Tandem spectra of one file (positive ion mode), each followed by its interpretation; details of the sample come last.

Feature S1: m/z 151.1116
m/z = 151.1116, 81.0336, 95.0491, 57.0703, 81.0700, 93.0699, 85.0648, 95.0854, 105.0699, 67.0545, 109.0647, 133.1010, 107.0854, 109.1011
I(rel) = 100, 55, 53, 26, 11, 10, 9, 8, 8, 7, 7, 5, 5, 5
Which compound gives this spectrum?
Ion formula C10H15O+; adduct and structure open. RT = 4.8 min.
Peak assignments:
57.0703: C4H9+ loss of C6H6O
67.0545: C5H7+ loss of C5H8O
81.0336: C5H5O+ loss of C5H10
81.0700: C6H9+ loss of C4H6O
85.0648: C5H9O+ loss of C5H6
93.0699: C7H9+ loss of C3H6O
95.0491: C6H7O+ loss of C4H8
95.0854: C7H11+ loss of C3H4O
105.0699: C8H9+ loss of C2H6O
107.0854: C8H11+ loss of C2H4O
109.0647: C7H9O+ loss of C3H6
109.1011: C8H13+ loss of C2H2O
133.1010: C10H13+ loss of H2O
151.1116: precursor

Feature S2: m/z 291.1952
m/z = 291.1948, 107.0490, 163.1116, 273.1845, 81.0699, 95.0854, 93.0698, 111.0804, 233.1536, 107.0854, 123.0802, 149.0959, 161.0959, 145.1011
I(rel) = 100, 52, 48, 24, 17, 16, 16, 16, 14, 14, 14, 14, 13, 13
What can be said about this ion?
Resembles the [M+H-H2O]+ spectrum of FA 18:4;O (m/z 275.2006); the precursor differs by +O. (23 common, 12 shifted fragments) That gives C18H27O3+. The scaffold is a hypothesis. RT = 4.9 min.
Peak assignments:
81.0699: C6H9+
93.0698: C7H9+
95.0854: C7H11+
107.0490: C7H7O+
107.0854: C8H11+
111.0804: C7H11O+
123.0802: C8H11O+
145.1011: C11H13+
149.0959: C10H13O+
161.0959: C11H13O+
163.1116: C11H15O+
273.1845: C18H25O2+ loss of H2O
291.1948: precursor

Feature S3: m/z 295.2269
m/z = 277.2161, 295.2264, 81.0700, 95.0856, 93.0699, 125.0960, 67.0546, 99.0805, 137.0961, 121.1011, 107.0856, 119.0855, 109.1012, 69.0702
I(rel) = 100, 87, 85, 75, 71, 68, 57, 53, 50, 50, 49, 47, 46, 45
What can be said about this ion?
Ion formula C18H31O3+; adduct and structure open. RT = 5.2 min.
Peak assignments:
67.0546: C5H7+
69.0702: C5H9+
81.0700: C6H9+
93.0699: C7H9+
95.0856: C7H11+
99.0805: C6H11O+
107.0856: C8H11+
109.1012: C8H13+
119.0855: C9H11+
121.1011: C9H13+
125.0960: C8H13O+
137.0961: C9H13O+
277.2161: C18H29O2+ loss of H2O
295.2264: precursor

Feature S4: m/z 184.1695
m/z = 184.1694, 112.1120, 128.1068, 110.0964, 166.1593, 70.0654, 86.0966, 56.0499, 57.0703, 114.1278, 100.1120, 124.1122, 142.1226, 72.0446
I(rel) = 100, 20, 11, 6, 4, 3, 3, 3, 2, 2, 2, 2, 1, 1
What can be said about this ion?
Ion formula C11H22NO+; adduct and structure open. RT = 4.6 min.
Peak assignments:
56.0499: C3H6N+
57.0703: C4H9+
70.0654: C4H8N+
72.0446: C3H6NO+
86.0966: C5H12N+ loss of C6H10O
100.1120: C6H14N+ loss of C5H8O
110.0964: C7H12N+ loss of C4H10O
112.1120: C7H14N+ loss of C4H8O
114.1278: C7H16N+ loss of C4H6O
124.1122: C8H14N+ loss of C3H8O
128.1068: C7H14NO+ loss of C4H8
142.1226: C8H16NO+ loss of C3H6
166.1593: C11H20N+ loss of H2O
184.1694: precursor

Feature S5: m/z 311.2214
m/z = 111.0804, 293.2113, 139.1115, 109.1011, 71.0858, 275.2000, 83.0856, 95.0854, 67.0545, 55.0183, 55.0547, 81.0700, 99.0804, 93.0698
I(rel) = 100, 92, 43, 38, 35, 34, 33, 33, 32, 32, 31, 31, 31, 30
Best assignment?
Ion formula C18H31O4+; adduct and structure open. RT = 4.8 min.
Peak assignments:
55.0183: C3H3O+
55.0547: C4H7+
67.0545: C5H7+
71.0858: C5H11+
81.0700: C6H9+
83.0856: C6H11+
93.0698: C7H9+
95.0854: C7H11+
99.0804: C6H11O+
109.1011: C8H13+
111.0804: C7H11O+
139.1115: C9H15O+
275.2000: C18H27O2+ loss of 2 H2O
293.2113: C18H29O3+ loss of H2O

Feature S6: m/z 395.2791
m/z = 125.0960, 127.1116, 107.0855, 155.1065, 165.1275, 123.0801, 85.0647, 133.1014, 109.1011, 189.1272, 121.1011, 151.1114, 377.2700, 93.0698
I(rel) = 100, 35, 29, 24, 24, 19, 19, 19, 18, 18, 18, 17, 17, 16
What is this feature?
Ion formula C23H39O5+; adduct and structure open. RT = 4.8 min.
Peak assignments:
85.0647: C5H9O+
93.0698: C7H9+
107.0855: C8H11+
109.1011: C8H13+
121.1011: C9H13+
123.0801: C8H11O+
125.0960: C8H13O+
127.1116: C8H15O+
133.1014: C10H13+
151.1114: C10H15O+
155.1065: C9H15O2+
165.1275: C11H17O+
189.1272: C13H17O+

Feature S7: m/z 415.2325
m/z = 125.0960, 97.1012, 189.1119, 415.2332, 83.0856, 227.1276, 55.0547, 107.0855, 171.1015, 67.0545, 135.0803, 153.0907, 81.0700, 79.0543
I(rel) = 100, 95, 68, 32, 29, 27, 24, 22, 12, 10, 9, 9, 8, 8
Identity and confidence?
Ion formula C21H35O8+; adduct and structure open. RT = 4.6 min.
Peak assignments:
55.0547: C4H7+
67.0545: C5H7+
79.0543: C6H7+
81.0700: C6H9+
83.0856: C6H11+
97.1012: C7H13+
107.0855: C8H11+
125.0960: C8H13O+
135.0803: C9H11O+
153.0907: C9H13O2+
171.1015: C9H15O3+
189.1119: C9H17O4+
227.1276: C12H19O4+
415.2332: precursor

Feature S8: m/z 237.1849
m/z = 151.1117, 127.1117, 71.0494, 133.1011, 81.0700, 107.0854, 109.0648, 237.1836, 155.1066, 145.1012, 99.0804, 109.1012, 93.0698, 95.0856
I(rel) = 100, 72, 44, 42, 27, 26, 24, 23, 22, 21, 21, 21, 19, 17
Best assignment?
Ion formula C15H25O2+; adduct and structure open. RT = 5.0 min.
Peak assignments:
71.0494: C4H7O+
81.0700: C6H9+
93.0698: C7H9+
95.0856: C7H11+
99.0804: C6H11O+
107.0854: C8H11+
109.0648: C7H9O+
109.1012: C8H13+
127.1117: C8H15O+
133.1011: C10H13+
151.1117: C10H15O+ loss of C5H10O
155.1066: C9H15O2+ loss of C6H10
237.1836: precursor

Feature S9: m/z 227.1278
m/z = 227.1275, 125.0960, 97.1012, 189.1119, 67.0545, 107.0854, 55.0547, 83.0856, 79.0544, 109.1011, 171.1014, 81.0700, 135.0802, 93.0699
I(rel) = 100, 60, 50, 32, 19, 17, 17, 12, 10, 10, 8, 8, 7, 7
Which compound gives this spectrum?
Ion formula C12H19O4+; adduct and structure open. RT = 4.6 min.
Peak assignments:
55.0547: C4H7+
67.0545: C5H7+
79.0544: C6H7+
81.0700: C6H9+
83.0856: C6H11+
93.0699: C7H9+
97.1012: C7H13+
107.0854: C8H11+
109.1011: C8H13+
125.0960: C8H13O+
135.0802: C9H11O+ loss of C3H8O3
171.1014: C9H15O3+ loss of C3H4O
189.1119: C9H17O4+ loss of C3H2
227.1275: precursor

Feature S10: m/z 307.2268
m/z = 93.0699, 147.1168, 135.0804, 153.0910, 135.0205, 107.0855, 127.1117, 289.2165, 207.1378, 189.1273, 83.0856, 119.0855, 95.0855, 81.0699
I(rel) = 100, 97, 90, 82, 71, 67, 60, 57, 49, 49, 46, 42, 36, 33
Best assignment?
Ion C19H31O3+, likely [M+H]+ of C19H30O3; structure open. RT = 5.3 min.
Peak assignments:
81.0699: C6H9+
83.0856: C6H11+
93.0699: C7H9+
95.0855: C7H11+
107.0855: C8H11+
119.0855: C9H11+
127.1117: C8H15O+
135.0804: C9H11O+
147.1168: C11H15+
153.0910: C9H13O2+
189.1273: C13H17O+
207.1378: C13H19O2+
289.2165: C19H29O2+ loss of H2O

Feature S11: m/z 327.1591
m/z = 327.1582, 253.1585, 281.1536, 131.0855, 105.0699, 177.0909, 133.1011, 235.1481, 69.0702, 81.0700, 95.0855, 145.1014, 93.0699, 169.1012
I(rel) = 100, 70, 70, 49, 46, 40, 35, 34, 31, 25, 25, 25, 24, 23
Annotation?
Ion formula C20H23O4+; adduct and structure open. RT = 5.0 min.
Peak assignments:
69.0702: C5H9+
81.0700: C6H9+
93.0699: C7H9+
95.0855: C7H11+
105.0699: C8H9+
131.0855: C10H11+
133.1011: C10H13+
145.1014: C11H13+
169.1012: C13H13+
177.0909: C11H13O2+
235.1481: C18H19+ loss of C2H4O4
253.1585: C18H21O+ loss of C2H2O3
281.1536: C19H21O2+ loss of CH2O2
327.1582: precursor

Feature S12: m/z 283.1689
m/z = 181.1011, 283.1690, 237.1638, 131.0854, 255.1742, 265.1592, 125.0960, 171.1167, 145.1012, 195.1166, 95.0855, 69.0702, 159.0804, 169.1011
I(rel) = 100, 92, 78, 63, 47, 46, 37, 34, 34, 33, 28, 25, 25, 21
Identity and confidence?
Ion formula C19H23O2+; adduct and structure open. RT = 4.5 min.
Peak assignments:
69.0702: C5H9+
95.0855: C7H11+
125.0960: C8H13O+
131.0854: C10H11+
145.1012: C11H13+
159.0804: C11H11O+
169.1011: C13H13+
171.1167: C13H15+
181.1011: C14H13+
195.1166: C15H15+ loss of C4H8O2
237.1638: C18H21+ loss of CH2O2
255.1742: C18H23O+ loss of CO
265.1592: C19H21O+ loss of H2O
283.1690: precursor

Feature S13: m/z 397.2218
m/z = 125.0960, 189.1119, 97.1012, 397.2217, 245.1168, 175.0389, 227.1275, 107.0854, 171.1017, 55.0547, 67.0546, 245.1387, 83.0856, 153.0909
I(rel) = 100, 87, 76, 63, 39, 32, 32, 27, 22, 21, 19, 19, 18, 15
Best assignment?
Best ion formula, uncertain: C21H33O7+. Another ion of the same compound would help confirm this. RT = 4.6 min.
Peak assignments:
55.0547: C4H7+
67.0546: C5H7+
83.0856: C6H11+
97.1012: C7H13+
107.0854: C8H11+
125.0960: C8H13O+
153.0909: C9H13O2+
171.1017: C9H15O3+
175.0389: C10H7O3+
189.1119: C9H17O4+
227.1275: C12H19O4+
245.1387: C12H21O5+
397.2217: precursor

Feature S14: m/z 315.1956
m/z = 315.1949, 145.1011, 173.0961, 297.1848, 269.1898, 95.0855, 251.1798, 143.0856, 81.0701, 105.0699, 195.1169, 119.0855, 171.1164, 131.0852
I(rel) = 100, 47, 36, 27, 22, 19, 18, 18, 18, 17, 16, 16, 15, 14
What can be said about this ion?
Ion formula C20H27O3+; adduct and structure open. RT = 5.2 min.
Peak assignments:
81.0701: C6H9+
95.0855: C7H11+
105.0699: C8H9+
119.0855: C9H11+
131.0852: C10H11+
143.0856: C11H11+
145.1011: C11H13+
171.1164: C13H15+
173.0961: C12H13O+
195.1169: C15H15+
251.1798: C19H23+ loss of CH2O2 + H2O
269.1898: C19H25O+ loss of CH2O2
297.1848: C20H25O2+ loss of H2O
315.1949: precursor

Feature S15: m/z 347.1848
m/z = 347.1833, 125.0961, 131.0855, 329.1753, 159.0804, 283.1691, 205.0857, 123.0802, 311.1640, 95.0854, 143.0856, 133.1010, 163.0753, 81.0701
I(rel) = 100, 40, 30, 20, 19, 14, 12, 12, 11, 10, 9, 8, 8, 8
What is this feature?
Ion formula C20H27O5+; adduct and structure open. RT = 4.6 min.
Peak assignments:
81.0701: C6H9+
95.0854: C7H11+
123.0802: C8H11O+
125.0961: C8H13O+
131.0855: C10H11+
133.1010: C10H13+
143.0856: C11H11+
159.0804: C11H11O+
163.0753: C10H11O2+
205.0857: C12H13O3+
283.1691: C19H23O2+ loss of CH2O2 + H2O
311.1640: C20H23O3+ loss of 2 H2O
329.1753: C20H25O4+ loss of H2O
347.1833: precursor

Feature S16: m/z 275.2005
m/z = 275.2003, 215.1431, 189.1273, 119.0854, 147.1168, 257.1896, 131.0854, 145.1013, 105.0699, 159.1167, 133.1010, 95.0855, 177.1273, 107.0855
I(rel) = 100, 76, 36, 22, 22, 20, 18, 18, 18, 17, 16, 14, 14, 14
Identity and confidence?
Ion formula C18H27O2+; adduct and structure open. RT = 4.7 min.
Peak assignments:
95.0855: C7H11+
105.0699: C8H9+
107.0855: C8H11+
119.0854: C9H11+
131.0854: C10H11+
133.1010: C10H13+
145.1013: C11H13+
147.1168: C11H15+
159.1167: C12H15+
177.1273: C12H17O+ loss of C6H10O
189.1273: C13H17O+ loss of C5H10O
215.1431: C15H19O+ loss of C3H8O
257.1896: C18H25O+ loss of H2O
275.2003: precursor

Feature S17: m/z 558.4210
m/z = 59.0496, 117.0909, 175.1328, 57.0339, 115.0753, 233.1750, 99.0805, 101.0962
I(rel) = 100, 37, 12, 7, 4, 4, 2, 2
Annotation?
Best structure, with high confidence: PPG (9), CC(O)COC(C)COC(C)COC(C)COC(C)COC(C)COC(C)COC(C)COC(C)CO (C27H56O10, [M+NH4]+). Likely class: Organooxygen compounds. RT = 4.9 min.
Peak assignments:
57.0339: C3H5O+
59.0496: C3H7O+
115.0753: C6H11O2+
117.0909: C6H13O2+
175.1328: C9H19O3+
Chance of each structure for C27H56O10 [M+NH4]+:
PPG (9), CC(O)COC(C)COC(C)COC(C)COC(C)COC(C)COC(C)COC(C)COC(C)CO 0.97
something else 0.03

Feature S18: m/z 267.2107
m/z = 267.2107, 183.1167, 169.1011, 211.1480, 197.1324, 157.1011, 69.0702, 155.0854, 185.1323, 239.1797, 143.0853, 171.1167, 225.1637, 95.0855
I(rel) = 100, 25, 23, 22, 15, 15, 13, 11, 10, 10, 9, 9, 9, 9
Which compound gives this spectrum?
Ion formula C20H27+; adduct and structure open. RT = 5.0 min.
Peak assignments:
69.0702: C5H9+
95.0855: C7H11+
143.0853: C11H11+
155.0854: C12H11+
157.1011: C12H13+
169.1011: C13H13+ loss of C7H14
171.1167: C13H15+ loss of C7H12
183.1167: C14H15+ loss of C6H12
185.1323: C14H17+ loss of C6H10
197.1324: C15H17+ loss of C5H10
211.1480: C16H19+ loss of C4H8
225.1637: C17H21+ loss of C3H6
239.1797: C18H23+ loss of C2H4
267.2107: precursor

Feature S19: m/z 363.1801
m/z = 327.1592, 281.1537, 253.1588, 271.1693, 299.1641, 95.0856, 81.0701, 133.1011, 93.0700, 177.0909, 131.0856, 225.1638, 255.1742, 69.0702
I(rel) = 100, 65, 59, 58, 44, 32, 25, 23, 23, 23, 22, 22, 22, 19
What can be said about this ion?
Ion C20H27O6+, likely [M+H]+ of C20H26O6; structure open. RT = 5.0 min.
Peak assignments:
69.0702: C5H9+
81.0701: C6H9+
93.0700: C7H9+
95.0856: C7H11+
131.0856: C10H11+
133.1011: C10H13+
177.0909: C11H13O2+
225.1638: C17H21+
253.1588: C18H21O+
255.1742: C18H23O+
271.1693: C18H23O2+ loss of C2H4O4
281.1537: C19H21O2+ loss of CH6O4
299.1641: C19H23O3+ loss of CH2O2 + H2O
327.1592: C20H23O4+ loss of 2 H2O

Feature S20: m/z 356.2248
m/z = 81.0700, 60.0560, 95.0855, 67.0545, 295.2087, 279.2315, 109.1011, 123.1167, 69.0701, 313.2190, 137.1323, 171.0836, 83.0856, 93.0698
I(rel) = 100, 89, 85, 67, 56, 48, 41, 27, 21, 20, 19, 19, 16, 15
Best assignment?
Ion formula C19H34NO3S+; adduct and structure open. RT = 4.9 min.
Peak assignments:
67.0545: C5H7+
69.0701: C5H9+
81.0700: C6H9+
83.0856: C6H11+
93.0698: C7H9+
95.0855: C7H11+
109.1011: C8H13+
123.1167: C9H15+
137.1323: C10H17+
171.0836: C9H15OS+
279.2315: C18H31O2+ loss of CH3NOS
295.2087: C18H31OS+ loss of CH3NO2
313.2190: C18H33O2S+ loss of HNCO

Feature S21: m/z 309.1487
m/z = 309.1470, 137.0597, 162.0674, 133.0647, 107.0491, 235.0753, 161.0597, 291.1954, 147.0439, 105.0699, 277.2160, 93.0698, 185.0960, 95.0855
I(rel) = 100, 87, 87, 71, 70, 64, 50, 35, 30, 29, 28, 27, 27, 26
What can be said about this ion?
Ion formula C20H21O3+; adduct and structure open. RT = 5.1 min.
Peak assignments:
93.0698: C7H9+
95.0855: C7H11+
105.0699: C8H9+
107.0491: C7H7O+
133.0647: C9H9O+
137.0597: C8H9O2+
147.0439: C9H7O2+
161.0597: C10H9O2+
162.0674: C10H10O2+•
185.0960: C13H13O+
235.0753: C16H11O2+ loss of C4H10O
309.1470: precursor

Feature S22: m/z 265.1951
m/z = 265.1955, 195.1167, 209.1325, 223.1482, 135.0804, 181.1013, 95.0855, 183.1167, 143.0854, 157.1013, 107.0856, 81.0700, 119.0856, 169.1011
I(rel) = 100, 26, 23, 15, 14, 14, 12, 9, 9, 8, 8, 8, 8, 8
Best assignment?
Ion formula C20H25+; adduct and structure open. RT = 5.0 min.
Peak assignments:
81.0700: C6H9+
95.0855: C7H11+
107.0856: C8H11+
119.0856: C9H11+
143.0854: C11H11+
157.1013: C12H13+
169.1011: C13H13+ loss of C7H12
181.1013: C14H13+ loss of C6H12
183.1167: C14H15+ loss of C6H10
195.1167: C15H15+ loss of C5H10
209.1325: C16H17+ loss of C4H8
223.1482: C17H19+ loss of C3H6
265.1955: precursor

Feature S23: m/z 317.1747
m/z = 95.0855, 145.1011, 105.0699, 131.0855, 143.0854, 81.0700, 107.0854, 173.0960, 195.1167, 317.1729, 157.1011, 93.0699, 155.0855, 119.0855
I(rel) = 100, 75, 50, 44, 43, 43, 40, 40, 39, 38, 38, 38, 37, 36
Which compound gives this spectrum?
Ion formula C19H25O4+; adduct and structure open. RT = 4.6 min.
Peak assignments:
81.0700: C6H9+
93.0699: C7H9+
95.0855: C7H11+
105.0699: C8H9+
107.0854: C8H11+
119.0855: C9H11+
131.0855: C10H11+
143.0854: C11H11+
145.1011: C11H13+
155.0855: C12H11+
157.1011: C12H13+
173.0960: C12H13O+
195.1167: C15H15+
317.1729: precursor

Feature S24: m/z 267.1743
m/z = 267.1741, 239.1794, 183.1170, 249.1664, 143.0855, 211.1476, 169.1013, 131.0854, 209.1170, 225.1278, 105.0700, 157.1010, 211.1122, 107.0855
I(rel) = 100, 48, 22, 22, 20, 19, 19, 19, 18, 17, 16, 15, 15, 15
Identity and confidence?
Ion formula C19H23O+; adduct and structure open. RT = 4.6 min.
Peak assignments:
105.0700: C8H9+
107.0855: C8H11+
131.0854: C10H11+
143.0855: C11H11+
157.1010: C12H13+
169.1013: C13H13+ loss of C6H10O
183.1170: C14H15+ loss of C5H8O
211.1122: C15H15O+ loss of C4H8
211.1476: C16H19+ loss of C3H4O
225.1278: C16H17O+ loss of C3H6
239.1794: C18H23+ loss of CO
267.1741: precursor

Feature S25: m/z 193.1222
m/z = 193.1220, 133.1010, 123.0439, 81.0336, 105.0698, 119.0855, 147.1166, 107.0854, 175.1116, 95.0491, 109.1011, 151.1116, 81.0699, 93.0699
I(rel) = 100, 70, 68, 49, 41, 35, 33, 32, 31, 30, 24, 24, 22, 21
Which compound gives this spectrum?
Ion formula C12H17O2+; adduct and structure open. RT = 4.8 min.
Peak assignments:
81.0336: C5H5O+
81.0699: C6H9+
93.0699: C7H9+
95.0491: C6H7O+ loss of C6H10O
105.0698: C8H9+ loss of C4H8O2
107.0854: C8H11+ loss of C4H6O2
109.1011: C8H13+ loss of C4H4O2
119.0855: C9H11+ loss of C3H6O2
123.0439: C7H7O2+ loss of C5H10
133.1010: C10H13+ loss of C2H4O2
147.1166: C11H15+ loss of CH2O2
151.1116: C10H15O+ loss of C2H2O
175.1116: C12H15O+ loss of H2O
193.1220: precursor

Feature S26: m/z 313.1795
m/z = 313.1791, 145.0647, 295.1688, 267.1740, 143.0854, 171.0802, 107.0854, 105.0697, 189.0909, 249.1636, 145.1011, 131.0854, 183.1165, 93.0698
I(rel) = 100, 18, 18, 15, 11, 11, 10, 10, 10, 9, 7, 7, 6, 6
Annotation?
Ion formula C20H25O3+; adduct and structure open. RT = 4.8 min.
Peak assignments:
93.0698: C7H9+
105.0697: C8H9+
107.0854: C8H11+
131.0854: C10H11+
143.0854: C11H11+
145.0647: C10H9O+
145.1011: C11H13+
171.0802: C12H11O+
183.1165: C14H15+
189.0909: C12H13O2+
249.1636: C19H21+ loss of CH2O2 + H2O
267.1740: C19H23O+ loss of CH2O2
295.1688: C20H23O2+ loss of H2O
313.1791: precursor

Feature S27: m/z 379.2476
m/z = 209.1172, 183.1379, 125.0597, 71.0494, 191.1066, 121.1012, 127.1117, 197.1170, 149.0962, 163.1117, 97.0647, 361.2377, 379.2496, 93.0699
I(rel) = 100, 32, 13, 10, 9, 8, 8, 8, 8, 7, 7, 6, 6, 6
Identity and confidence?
Ion formula C22H35O5+; adduct and structure open. RT = 5.0 min.
Peak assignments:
71.0494: C4H7O+
93.0699: C7H9+
97.0647: C6H9O+
121.1012: C9H13+
125.0597: C7H9O2+
127.1117: C8H15O+
149.0962: C10H13O+
163.1117: C11H15O+
183.1379: C11H19O2+
191.1066: C12H15O2+
197.1170: C11H17O3+
209.1172: C12H17O3+
361.2377: C22H33O4+ loss of H2O
379.2496: precursor

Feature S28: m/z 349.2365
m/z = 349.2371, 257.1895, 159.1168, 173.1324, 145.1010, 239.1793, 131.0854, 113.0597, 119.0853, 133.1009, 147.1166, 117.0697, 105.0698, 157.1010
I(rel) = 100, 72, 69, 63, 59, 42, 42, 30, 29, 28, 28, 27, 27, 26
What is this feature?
Ion formula C21H33O4+; adduct and structure open. RT = 4.9 min.
Peak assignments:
105.0698: C8H9+
113.0597: C6H9O2+
117.0697: C9H9+
119.0853: C9H11+
131.0854: C10H11+
133.1009: C10H13+
145.1010: C11H13+
147.1166: C11H15+
157.1010: C12H13+
159.1168: C12H15+
173.1324: C13H17+
239.1793: C18H23+
257.1895: C18H25O+ loss of C3H8O3
349.2371: precursor

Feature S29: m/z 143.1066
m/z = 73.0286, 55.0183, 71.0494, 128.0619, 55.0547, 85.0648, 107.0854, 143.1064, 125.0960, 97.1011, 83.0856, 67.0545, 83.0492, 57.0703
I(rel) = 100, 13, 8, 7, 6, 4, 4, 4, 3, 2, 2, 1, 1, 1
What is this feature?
Ion formula C8H15O2+; adduct and structure open. RT = 4.7 min.
Peak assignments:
55.0183: C3H3O+ loss of C5H12O
55.0547: C4H7+ loss of C4H8O2
71.0494: C4H7O+ loss of C4H8O
73.0286: C3H5O2+ loss of C5H10
85.0648: C5H9O+ loss of C3H6O
107.0854: C8H11+ loss of 2 H2O
143.1064: precursor

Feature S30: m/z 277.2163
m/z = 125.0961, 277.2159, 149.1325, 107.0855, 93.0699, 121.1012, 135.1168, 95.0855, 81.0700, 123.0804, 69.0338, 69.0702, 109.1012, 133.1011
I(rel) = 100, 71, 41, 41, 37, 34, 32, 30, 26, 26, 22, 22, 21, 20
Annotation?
Ion formula C18H29O2+; adduct and structure open. Likely class: Prenol lipids. RT = 5.1 min.
Peak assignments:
69.0338: C4H5O+
69.0702: C5H9+
81.0700: C6H9+
93.0699: C7H9+
95.0855: C7H11+
107.0855: C8H11+
109.1012: C8H13+
121.1012: C9H13+
123.0804: C8H11O+
125.0961: C8H13O+
133.1011: C10H13+
135.1168: C10H15+
149.1325: C11H17+
277.2159: precursor

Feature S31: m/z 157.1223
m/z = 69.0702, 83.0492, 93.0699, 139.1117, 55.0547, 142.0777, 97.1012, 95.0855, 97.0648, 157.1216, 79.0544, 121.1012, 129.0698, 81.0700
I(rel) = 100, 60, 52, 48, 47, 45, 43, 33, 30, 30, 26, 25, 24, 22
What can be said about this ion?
Ion C9H17O2+, likely [M+H]+ of C9H16O2; structure open. Likely class: Lactones. RT = 4.7 min.
Peak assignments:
55.0547: C4H7+
69.0702: C5H9+ loss of C4H8O2
79.0544: C6H7+ loss of C3H10O2
81.0700: C6H9+ loss of C3H8O2
83.0492: C5H7O+ loss of C4H10O
93.0699: C7H9+ loss of C2H8O2
95.0855: C7H11+ loss of C2H6O2
97.0648: C6H9O+ loss of C3H8O
97.1012: C7H13+ loss of C2H4O2
121.1012: C9H13+ loss of 2 H2O
139.1117: C9H15O+ loss of H2O
157.1216: precursor
Chance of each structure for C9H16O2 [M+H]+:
Delta-nonalactone, CCCCC1CCCC(=O)O1 0.15
-Nonanolactone, CCCCCC1CCC(=O)O1 0.14
3-Methyl-4-octanolide, CCCCC1OC(=O)CC1C 0.05
4-Hydroxynonenal, CCCCCC(O)C=CC=O 0.03
something else 0.63

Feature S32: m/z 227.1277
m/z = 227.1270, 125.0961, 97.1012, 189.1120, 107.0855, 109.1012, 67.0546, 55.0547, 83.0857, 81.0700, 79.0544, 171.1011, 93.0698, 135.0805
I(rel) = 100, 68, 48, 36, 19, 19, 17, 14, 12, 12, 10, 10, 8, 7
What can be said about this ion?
Ion formula C12H19O4+; adduct and structure open. RT = 5.0 min.
Peak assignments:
55.0547: C4H7+
67.0546: C5H7+
79.0544: C6H7+
81.0700: C6H9+
83.0857: C6H11+
93.0698: C7H9+
97.1012: C7H13+
107.0855: C8H11+
109.1012: C8H13+
125.0961: C8H13O+
135.0805: C9H11O+ loss of C3H8O3
171.1011: C9H15O3+ loss of C3H4O
189.1120: C9H17O4+ loss of C3H2
227.1270: precursor

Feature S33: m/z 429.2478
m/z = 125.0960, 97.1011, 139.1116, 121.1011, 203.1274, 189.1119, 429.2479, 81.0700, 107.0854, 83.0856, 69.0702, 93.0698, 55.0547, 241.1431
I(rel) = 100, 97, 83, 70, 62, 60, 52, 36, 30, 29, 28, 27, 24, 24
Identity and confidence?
Ion formula C22H37O8+; adduct and structure open. RT = 4.9 min.
Peak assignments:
55.0547: C4H7+
69.0702: C5H9+
81.0700: C6H9+
83.0856: C6H11+
93.0698: C7H9+
97.1011: C7H13+
107.0854: C8H11+
121.1011: C9H13+
125.0960: C8H13O+
139.1116: C9H15O+
189.1119: C9H17O4+
203.1274: C10H19O4+
241.1431: C13H21O4+
429.2479: precursor

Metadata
Source given for the study: environmental samples
Instrument: Q Exactive
Preparation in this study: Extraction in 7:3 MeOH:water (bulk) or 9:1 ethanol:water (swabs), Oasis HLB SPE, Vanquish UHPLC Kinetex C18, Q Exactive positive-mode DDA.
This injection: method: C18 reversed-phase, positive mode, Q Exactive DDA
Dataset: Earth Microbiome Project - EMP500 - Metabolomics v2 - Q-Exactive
